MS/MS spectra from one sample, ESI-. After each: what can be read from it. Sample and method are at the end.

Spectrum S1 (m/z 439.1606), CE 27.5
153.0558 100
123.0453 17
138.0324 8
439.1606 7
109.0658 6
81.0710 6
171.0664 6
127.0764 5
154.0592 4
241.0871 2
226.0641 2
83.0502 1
Likely formula C21H28O10 ([M-H]-, ion C21H27O10-).
Fragment ions: 439.1606 C21H27O10- (precursor); 171.0664 C8H11O4-; 153.0558 C8H9O3-; 127.0764 C7H11O2-; 123.0453 C7H7O2-; 109.0658 C7H9O-; 81.0710 C6H9-

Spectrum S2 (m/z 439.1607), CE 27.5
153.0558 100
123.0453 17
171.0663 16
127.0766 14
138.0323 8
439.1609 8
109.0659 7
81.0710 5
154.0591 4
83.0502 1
Likely formula C21H28O10 ([M-H]-, ion C21H27O10-). Class: Organooxygen compounds.
Fragment ions: 439.1609 C21H27O10- (precursor); 171.0663 C8H11O4-; 153.0558 C8H9O3-; 127.0766 C7H11O2-; 123.0453 C7H7O2-; 109.0659 C7H9O-; 81.0710 C6H9-

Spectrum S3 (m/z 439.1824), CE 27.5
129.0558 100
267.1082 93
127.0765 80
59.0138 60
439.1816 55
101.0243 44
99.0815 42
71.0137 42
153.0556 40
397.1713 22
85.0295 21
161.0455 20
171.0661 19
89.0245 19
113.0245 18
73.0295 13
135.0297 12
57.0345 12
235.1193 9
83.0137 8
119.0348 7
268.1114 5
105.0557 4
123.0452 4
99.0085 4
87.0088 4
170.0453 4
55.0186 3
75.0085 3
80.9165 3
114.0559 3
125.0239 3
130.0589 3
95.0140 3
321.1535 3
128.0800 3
Likely formula C18H32O12 ([M-H]-, ion C18H31O12-).
Fragment ions: 439.1816 C18H31O12- (precursor); 235.1193 C10H19O6-; 171.0661 C8H11O4-; 161.0455 C6H9O5-; 153.0556 C8H9O3-; 135.0297 C4H7O5-; 129.0558 C6H9O3-; 127.0765 C7H11O2-; 123.0452 C7H7O2-; 119.0348 C4H7O4-; 113.0245 C5H5O3-; 105.0557 C4H9O3-; 101.0243 C4H5O3-; 99.0815 C6H11O-; 89.0245 C3H5O3-; 85.0295 C4H5O2-; 83.0137 C4H3O2-; 73.0295 C3H5O2-; 71.0137 C3H3O2-; 59.0138 C2H3O2-; 57.0345 C3H5O-

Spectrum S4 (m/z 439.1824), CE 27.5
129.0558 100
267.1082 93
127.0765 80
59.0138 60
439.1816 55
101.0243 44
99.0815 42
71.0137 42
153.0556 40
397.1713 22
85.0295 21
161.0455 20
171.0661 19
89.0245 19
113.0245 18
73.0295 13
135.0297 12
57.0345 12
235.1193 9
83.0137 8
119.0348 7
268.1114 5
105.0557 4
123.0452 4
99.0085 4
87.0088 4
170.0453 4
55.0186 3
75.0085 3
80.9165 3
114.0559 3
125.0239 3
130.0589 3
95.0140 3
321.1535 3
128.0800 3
Likely formula C18H32O12 ([M-H]-, ion C18H31O12-).
Fragment ions: 439.1816 C18H31O12- (precursor); 235.1193 C10H19O6-; 171.0661 C8H11O4-; 161.0455 C6H9O5-; 153.0556 C8H9O3-; 135.0297 C4H7O5-; 129.0558 C6H9O3-; 127.0765 C7H11O2-; 123.0452 C7H7O2-; 119.0348 C4H7O4-; 113.0245 C5H5O3-; 105.0557 C4H9O3-; 101.0243 C4H5O3-; 99.0815 C6H11O-; 89.0245 C3H5O3-; 85.0295 C4H5O2-; 83.0137 C4H3O2-; 73.0295 C3H5O2-; 71.0137 C3H3O2-; 59.0138 C2H3O2-; 57.0345 C3H5O-

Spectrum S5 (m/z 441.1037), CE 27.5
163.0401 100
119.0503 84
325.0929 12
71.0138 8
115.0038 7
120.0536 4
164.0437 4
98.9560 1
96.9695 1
Likely formula C19H22O12 ([M-H]-, ion C19H21O12-).
Fragment ions: 163.0401 C9H7O3-; 119.0503 C8H7O-; 115.0038 C4H3O4-; 71.0138 C3H3O2-
Chance of each structure for C19H22O12 [M-H]-: 0.12 O=C(O)CC(OC(=O)C=Cc1ccc(OC2OC(CO)C(O)C(O)C2O)cc1)C(=O)O (in silico); 0.88 other

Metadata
Study organism: Bletilla striata
Mass spectrometer: Q Exactive
Project: Reference metabolome of Bletilla striata, several tissues, redundant spectra removed
